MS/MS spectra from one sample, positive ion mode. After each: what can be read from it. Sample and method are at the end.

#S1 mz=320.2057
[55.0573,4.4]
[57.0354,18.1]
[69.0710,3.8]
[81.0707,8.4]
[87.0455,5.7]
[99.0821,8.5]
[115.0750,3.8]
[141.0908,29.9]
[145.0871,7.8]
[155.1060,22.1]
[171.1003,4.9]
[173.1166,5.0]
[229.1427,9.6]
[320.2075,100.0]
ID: Ion C15H30NO6+, likely [M+NH4]+ of C15H26O6; structure open. RT 0.5 min.
Possible structures (probability): Trimethylolpropane triglycidyl ether, CCC(COCC1CO1)(COCC1CO1)COCC1CO1 as [M+NH4]+ 0.36; CC(OCC1CO1)C(COCC1CO1)C(C)OCC1CO1 as [M+NH4]+ 0.05; 2-[1,3-bis(oxiran-2-ylmethoxy)hexan-2-yloxymethyl]oxirane, CCCC(OCC1CO1)C(COCC1CO1)OCC1CO1 as [M+NH4]+ 0.04; CCC(COCC(O)CN)(COCC1CO1)COCC1CO1 as [M+H]+ 0.03; other 0.52
Peak formulas, by exact mass: 69.0710 = C5H9+; 81.0707 = C6H9+; 115.0750 = C6H11O2+; 141.0908 = C8H13O2+; 145.0871 = C7H13O3+; 155.1060 = C9H15O2+; 173.1166 = C9H17O3+; 229.1427 = C12H21O4+ (loss of C3H9NO2); 320.2075 = precursor

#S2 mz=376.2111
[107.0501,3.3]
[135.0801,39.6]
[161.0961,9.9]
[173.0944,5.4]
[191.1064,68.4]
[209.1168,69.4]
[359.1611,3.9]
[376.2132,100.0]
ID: Neutral formula C21H26O5 ([M+NH4]+); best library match Bisphenol A (2,3-dihydroxypropyl) glycidyl ether, SMILES CC(C)(c1ccc(OCC(O)CO)cc1)c1ccc(OCC2CO2)cc1. RT 0.5 min.
Peak formulas, by exact mass: 135.0801 = C9H11O+; 161.0961 = C11H13O+; 191.1064 = C12H15O2+; 209.1168 = C12H17O3+; 376.2132 = precursor

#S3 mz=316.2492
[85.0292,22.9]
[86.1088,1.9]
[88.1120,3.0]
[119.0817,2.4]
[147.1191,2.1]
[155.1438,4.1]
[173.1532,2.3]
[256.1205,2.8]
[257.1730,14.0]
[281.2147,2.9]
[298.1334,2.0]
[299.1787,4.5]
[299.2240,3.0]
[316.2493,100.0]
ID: [M+H]+ of CAR 10:0, C17H33NO4 (rule-based lipid annotation). RT 0.5 min.
Peak formulas, by exact mass: 85.0292 = C4H5O2+; 88.1120 = C5H14N+; 155.1438 = C10H19O+; 173.1532 = C10H21O2+; 257.1730 = C14H25O4+ (loss of C3H9N); 299.2240 = C17H31O4+ (loss of NH3); 316.2493 = precursor

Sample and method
Organism or sample type: Homo sapiens
Clinical group: metabolic syndrome
Time: visit 3
Material: plasma
Dataset: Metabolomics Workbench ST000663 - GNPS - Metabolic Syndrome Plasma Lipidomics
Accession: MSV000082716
